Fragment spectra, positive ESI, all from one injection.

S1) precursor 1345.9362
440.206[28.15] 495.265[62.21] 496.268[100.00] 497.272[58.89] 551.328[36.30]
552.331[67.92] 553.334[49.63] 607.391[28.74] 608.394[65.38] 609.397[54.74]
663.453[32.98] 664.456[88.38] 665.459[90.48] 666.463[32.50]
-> Not annotated. Observed at 13.2 min.

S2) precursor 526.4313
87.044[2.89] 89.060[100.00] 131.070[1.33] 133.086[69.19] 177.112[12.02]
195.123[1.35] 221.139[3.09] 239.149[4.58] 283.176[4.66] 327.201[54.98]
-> Ion C27H60NO8+, likely [M+NH4]+ of C27H56O8; structure open. Observed at 13.2 min.
Ranked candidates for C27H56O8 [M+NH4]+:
0.19 CCCCCCCCCCCCCOCCOCCOCCOCCOCCOCCOCCO
0.10 CCCCCCCCCCCC(C)OCCOCCOCCOCCOCCOCCOCCO (in silico)
0.71 something else
Peak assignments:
327.201 C14H31O8+
283.176 C12H27O7+
239.149 C10H23O6+

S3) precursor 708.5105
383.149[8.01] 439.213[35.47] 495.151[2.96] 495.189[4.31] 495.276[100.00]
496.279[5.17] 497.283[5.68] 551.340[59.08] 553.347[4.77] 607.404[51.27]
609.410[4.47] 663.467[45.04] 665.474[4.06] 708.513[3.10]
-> No annotation. Observed at 13.2 min.

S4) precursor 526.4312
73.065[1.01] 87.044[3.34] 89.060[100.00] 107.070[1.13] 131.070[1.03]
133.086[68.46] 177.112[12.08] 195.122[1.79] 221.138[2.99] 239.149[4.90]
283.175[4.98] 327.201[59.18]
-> Ion C27H60NO8+, likely [M+NH4]+ of C27H56O8; structure open. Observed at 13.2 min.
Ranked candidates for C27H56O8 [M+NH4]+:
0.19 CCCCCCCCCCCCCOCCOCCOCCOCCOCCOCCOCCO
0.10 CCCCCCCCCCCC(C)OCCOCCOCCOCCOCCOCCOCCO (in silico)
0.71 something else
Peak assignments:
327.201 C14H31O8+
283.175 C12H27O7+
239.149 C10H23O6+

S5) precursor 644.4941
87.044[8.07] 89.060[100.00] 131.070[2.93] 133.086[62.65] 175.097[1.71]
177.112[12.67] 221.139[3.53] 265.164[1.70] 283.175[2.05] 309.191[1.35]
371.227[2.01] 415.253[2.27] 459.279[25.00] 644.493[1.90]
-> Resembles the [M+NH4]+ spectrum of Polidocanol (CCCCCCCCCCCCOCCOCCOCCOCCOCCOCCOCCOCCOCCO, m/z 600.4681); the precursor differs by +C2H4O. So [M+NH4]+ of C32H66O11. Treat the relationship as a lead only. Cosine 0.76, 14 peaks. Observed at 13.2 min.
Peak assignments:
644.493 C32H70NO11+ precursor
459.279 C20H43O11+
415.253 C18H39O10+
371.227 C16H35O9+
309.191 C14H29O7+
283.175 C12H27O7+
265.164 C12H25O6+
221.139 C10H21O5+
177.112 C8H17O4+
175.097 C8H15O4+
133.086 C6H13O3+
131.070 C6H11O3+
89.060 C4H9O2+
87.044 C4H7O2+

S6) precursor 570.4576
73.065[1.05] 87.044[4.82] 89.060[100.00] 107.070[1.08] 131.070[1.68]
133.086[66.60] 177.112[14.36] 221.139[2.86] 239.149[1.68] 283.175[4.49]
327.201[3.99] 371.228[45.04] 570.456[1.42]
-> Ion C29H64NO9+, likely [M+NH4]+ of C29H60O9; structure open. Observed at 13.2 min.
Ranked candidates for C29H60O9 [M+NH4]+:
0.26 CCCCCCCCCCCC(C)OCCOCCOCCOCCOCCOCCOCCOCCO
0.14 CCCCCCCCCCCCCOCCOCCOCCOCCOCCOCCOCCOCCO
0.04 CCCCCCCCCCC(CC)OCCOCCOCCOCCOCCOCCOCCOCCO (in silico)
0.03 CCCCCCC(CCCCCC)OCCOCCOCCOCCOCCOCCOCCOCCO (in silico)
0.53 something else
Peak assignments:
570.456 C29H64NO9+ precursor
371.228 C16H35O9+
283.175 C12H27O7+
177.112 C8H17O4+
133.086 C6H13O3+
89.060 C4H9O2+
87.044 C4H7O2+

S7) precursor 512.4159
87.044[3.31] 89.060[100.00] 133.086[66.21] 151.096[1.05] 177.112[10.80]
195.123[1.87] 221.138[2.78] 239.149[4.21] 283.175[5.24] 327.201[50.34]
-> Ion C26H58NO8+, likely [M+NH4]+ of C26H54O8; structure open. Observed at 13.3 min.
Ranked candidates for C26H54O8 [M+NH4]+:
0.30 Dodecylheptaglycol, CCCCCCCCCCCCOCCOCCOCCOCCOCCOCCOCCO
0.05 CCCCCCCCCCC(C)OCCOCCOCCOCCOCCOCCOCCO (in silico)
0.65 something else
Peak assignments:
327.201 C14H31O8+
283.175 C12H27O7+
239.149 C10H23O6+
177.112 C8H17O4+
133.086 C6H13O3+
89.060 C4H9O2+

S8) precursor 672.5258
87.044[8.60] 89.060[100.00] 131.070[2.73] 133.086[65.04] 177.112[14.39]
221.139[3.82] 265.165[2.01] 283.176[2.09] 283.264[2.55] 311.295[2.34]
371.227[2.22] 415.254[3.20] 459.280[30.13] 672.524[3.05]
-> Ion C34H74NO11+, likely [M+NH4]+ of C34H70O11; structure open. Observed at 13.3 min.
Ranked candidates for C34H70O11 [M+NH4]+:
0.28 CCCCCCCCCCCCCCOCCOCCOCCOCCOCCOCCOCCOCCOCCOCCO
0.05 CCCCCCCCCCCCC(C)OCCOCCOCCOCCOCCOCCOCCOCCOCCOCCO (in silico)
0.67 something else
Peak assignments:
672.524 C34H74NO11+ precursor
459.280 C20H43O11+
177.112 C8H17O4+
133.086 C6H13O3+
89.060 C4H9O2+
87.044 C4H7O2+

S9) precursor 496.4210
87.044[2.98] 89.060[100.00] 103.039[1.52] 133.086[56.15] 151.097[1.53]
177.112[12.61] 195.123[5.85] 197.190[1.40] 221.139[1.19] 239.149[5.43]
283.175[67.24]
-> Ion C26H58NO7+, likely [M+NH4]+ of C26H54O7; structure open. Observed at 13.3 min.
Ranked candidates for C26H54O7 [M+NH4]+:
0.30 3,6,9,12,15,18-Hexaoxadotriacontan-1-ol, CCCCCCCCCCCCCCOCCOCCOCCOCCOCCOCCO
0.07 CCCCCCCCCCCCC(C)OCCOCCOCCOCCOCCOCCO (in silico)
0.63 something else
Peak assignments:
283.175 C12H27O7+
239.149 C10H23O6+
195.123 C8H19O5+

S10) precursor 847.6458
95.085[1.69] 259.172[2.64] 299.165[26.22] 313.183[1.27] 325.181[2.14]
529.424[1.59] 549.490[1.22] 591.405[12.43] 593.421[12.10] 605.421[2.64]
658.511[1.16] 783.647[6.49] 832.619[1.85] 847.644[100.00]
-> Unknown. Observed at 13.3 min.

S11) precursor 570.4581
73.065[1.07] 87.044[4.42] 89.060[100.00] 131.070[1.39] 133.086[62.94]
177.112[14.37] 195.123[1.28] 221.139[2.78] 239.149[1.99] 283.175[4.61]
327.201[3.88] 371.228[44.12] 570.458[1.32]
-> Ion C29H64NO9+, likely [M+NH4]+ of C29H60O9; structure open. Class: Organooxygen compounds. Observed at 13.3 min.
Ranked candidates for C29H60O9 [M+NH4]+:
0.26 CCCCCCCCCCCC(C)OCCOCCOCCOCCOCCOCCOCCOCCO
0.14 CCCCCCCCCCCCCOCCOCCOCCOCCOCCOCCOCCOCCO
0.04 CCCCCCCCCCC(CC)OCCOCCOCCOCCOCCOCCOCCOCCO (in silico)
0.03 CCCCCCC(CCCCCC)OCCOCCOCCOCCOCCOCCOCCOCCO (in silico)
0.53 something else
Peak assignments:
570.458 C29H64NO9+ precursor
371.228 C16H35O9+
283.175 C12H27O7+
177.112 C8H17O4+
133.086 C6H13O3+
89.060 C4H9O2+
87.044 C4H7O2+

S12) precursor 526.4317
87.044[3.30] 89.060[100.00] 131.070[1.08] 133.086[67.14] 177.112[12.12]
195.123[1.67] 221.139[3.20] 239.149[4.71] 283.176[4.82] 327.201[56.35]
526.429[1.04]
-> Ion C27H60NO8+, likely [M+NH4]+ of C27H56O8; structure open. Class: Organooxygen compounds. Observed at 13.3 min.
Ranked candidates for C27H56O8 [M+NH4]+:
0.19 CCCCCCCCCCCCCOCCOCCOCCOCCOCCOCCOCCO
0.10 CCCCCCCCCCCC(C)OCCOCCOCCOCCOCCOCCOCCO (in silico)
0.71 something else
Peak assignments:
526.429 C27H60NO8+ precursor
327.201 C14H31O8+
283.176 C12H27O7+
239.149 C10H23O6+

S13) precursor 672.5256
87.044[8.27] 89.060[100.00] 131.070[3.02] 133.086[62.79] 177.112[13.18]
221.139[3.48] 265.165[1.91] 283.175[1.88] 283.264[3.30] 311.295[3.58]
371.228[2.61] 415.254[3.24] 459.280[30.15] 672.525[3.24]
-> Ion C34H74NO11+, likely [M+NH4]+ of C34H70O11; structure open. Observed at 13.4 min.
Ranked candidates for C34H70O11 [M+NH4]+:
0.28 CCCCCCCCCCCCCCOCCOCCOCCOCCOCCOCCOCCOCCOCCOCCO
0.05 CCCCCCCCCCCCC(C)OCCOCCOCCOCCOCCOCCOCCOCCOCCOCCO (in silico)
0.67 something else
Peak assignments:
672.525 C34H74NO11+ precursor
459.280 C20H43O11+
177.112 C8H17O4+
133.086 C6H13O3+
89.060 C4H9O2+
87.044 C4H7O2+

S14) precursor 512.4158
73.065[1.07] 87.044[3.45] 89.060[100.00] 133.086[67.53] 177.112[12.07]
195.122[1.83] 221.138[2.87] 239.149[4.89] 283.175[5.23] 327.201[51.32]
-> Ion C26H58NO8+, likely [M+NH4]+ of C26H54O8; structure open. Class: Organooxygen compounds. Observed at 13.4 min.
Ranked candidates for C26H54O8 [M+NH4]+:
0.30 Dodecylheptaglycol, CCCCCCCCCCCCOCCOCCOCCOCCOCCOCCOCCO
0.05 CCCCCCCCCCC(C)OCCOCCOCCOCCOCCOCCOCCO (in silico)
0.65 something else
Peak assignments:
327.201 C14H31O8+
283.175 C12H27O7+
239.149 C10H23O6+
177.112 C8H17O4+
133.086 C6H13O3+
89.060 C4H9O2+

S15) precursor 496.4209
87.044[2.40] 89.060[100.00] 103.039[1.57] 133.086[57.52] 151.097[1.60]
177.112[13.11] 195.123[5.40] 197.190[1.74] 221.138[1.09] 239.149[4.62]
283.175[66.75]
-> Ion C26H58NO7+, likely [M+NH4]+ of C26H54O7; structure open. Observed at 13.4 min.
Ranked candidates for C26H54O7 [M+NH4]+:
0.30 3,6,9,12,15,18-Hexaoxadotriacontan-1-ol, CCCCCCCCCCCCCCOCCOCCOCCOCCOCCOCCO
0.07 CCCCCCCCCCCCC(C)OCCOCCOCCOCCOCCOCCO (in silico)
0.63 something else
Peak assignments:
283.175 C12H27O7+
239.149 C10H23O6+
195.123 C8H19O5+

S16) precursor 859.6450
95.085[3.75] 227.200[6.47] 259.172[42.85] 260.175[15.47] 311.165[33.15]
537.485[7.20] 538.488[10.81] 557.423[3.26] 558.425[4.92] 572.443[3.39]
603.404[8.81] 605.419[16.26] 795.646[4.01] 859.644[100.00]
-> Unassigned. Observed at 13.4 min.

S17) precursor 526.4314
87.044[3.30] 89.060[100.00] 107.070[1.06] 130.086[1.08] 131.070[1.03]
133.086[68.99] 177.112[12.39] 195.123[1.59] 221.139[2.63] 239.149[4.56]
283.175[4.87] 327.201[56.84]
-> Ion C27H60NO8+, likely [M+NH4]+ of C27H56O8; structure open. Class: Organooxygen compounds. Observed at 13.5 min.
Ranked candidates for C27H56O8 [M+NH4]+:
0.19 CCCCCCCCCCCCCOCCOCCOCCOCCOCCOCCOCCO
0.10 CCCCCCCCCCCC(C)OCCOCCOCCOCCOCCOCCOCCO (in silico)
0.71 something else
Peak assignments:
327.201 C14H31O8+
283.175 C12H27O7+
239.149 C10H23O6+

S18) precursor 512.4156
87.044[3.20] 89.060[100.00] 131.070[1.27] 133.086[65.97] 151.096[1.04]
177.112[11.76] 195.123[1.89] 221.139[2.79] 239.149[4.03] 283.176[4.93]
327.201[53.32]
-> Ion C26H58NO8+, likely [M+NH4]+ of C26H54O8; structure open. Observed at 13.5 min.
Ranked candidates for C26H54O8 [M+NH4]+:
0.30 Dodecylheptaglycol, CCCCCCCCCCCCOCCOCCOCCOCCOCCOCCOCCO
0.05 CCCCCCCCCCC(C)OCCOCCOCCOCCOCCOCCOCCO (in silico)
0.65 something else
Peak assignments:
327.201 C14H31O8+
283.176 C12H27O7+
239.149 C10H23O6+
177.112 C8H17O4+
133.086 C6H13O3+
89.060 C4H9O2+

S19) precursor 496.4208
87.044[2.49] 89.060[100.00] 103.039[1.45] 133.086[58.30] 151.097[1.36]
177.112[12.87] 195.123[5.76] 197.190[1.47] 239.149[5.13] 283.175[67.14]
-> Ion C26H58NO7+, likely [M+NH4]+ of C26H54O7; structure open. Observed at 13.5 min.
Ranked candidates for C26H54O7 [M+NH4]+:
0.30 3,6,9,12,15,18-Hexaoxadotriacontan-1-ol, CCCCCCCCCCCCCCOCCOCCOCCOCCOCCOCCO
0.07 CCCCCCCCCCCCC(C)OCCOCCOCCOCCOCCOCCO (in silico)
0.63 something else
Peak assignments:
283.175 C12H27O7+
239.149 C10H23O6+
195.123 C8H19O5+

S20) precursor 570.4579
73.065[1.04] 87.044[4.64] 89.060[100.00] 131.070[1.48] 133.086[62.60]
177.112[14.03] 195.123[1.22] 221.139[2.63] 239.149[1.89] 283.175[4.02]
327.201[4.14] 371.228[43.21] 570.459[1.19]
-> Ion C29H64NO9+, likely [M+NH4]+ of C29H60O9; structure open. Observed at 13.5 min.
Ranked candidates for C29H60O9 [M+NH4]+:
0.26 CCCCCCCCCCCC(C)OCCOCCOCCOCCOCCOCCOCCOCCO
0.14 CCCCCCCCCCCCCOCCOCCOCCOCCOCCOCCOCCOCCO
0.04 CCCCCCCCCCC(CC)OCCOCCOCCOCCOCCOCCOCCOCCO (in silico)
0.03 CCCCCCC(CCCCCC)OCCOCCOCCOCCOCCOCCOCCOCCO (in silico)
0.53 something else
Peak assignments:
570.459 C29H64NO9+ precursor
371.228 C16H35O9+
327.201 C14H31O8+
283.175 C12H27O7+
177.112 C8H17O4+
133.086 C6H13O3+
89.060 C4H9O2+
87.044 C4H7O2+

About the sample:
Sample origin: Escherichia coli
Acquired on: Orbitrap ID-X
Method: Orbitrap ID-X LC-MS/MS
Medium: LB
Extract: methanol pellet extraction
Study: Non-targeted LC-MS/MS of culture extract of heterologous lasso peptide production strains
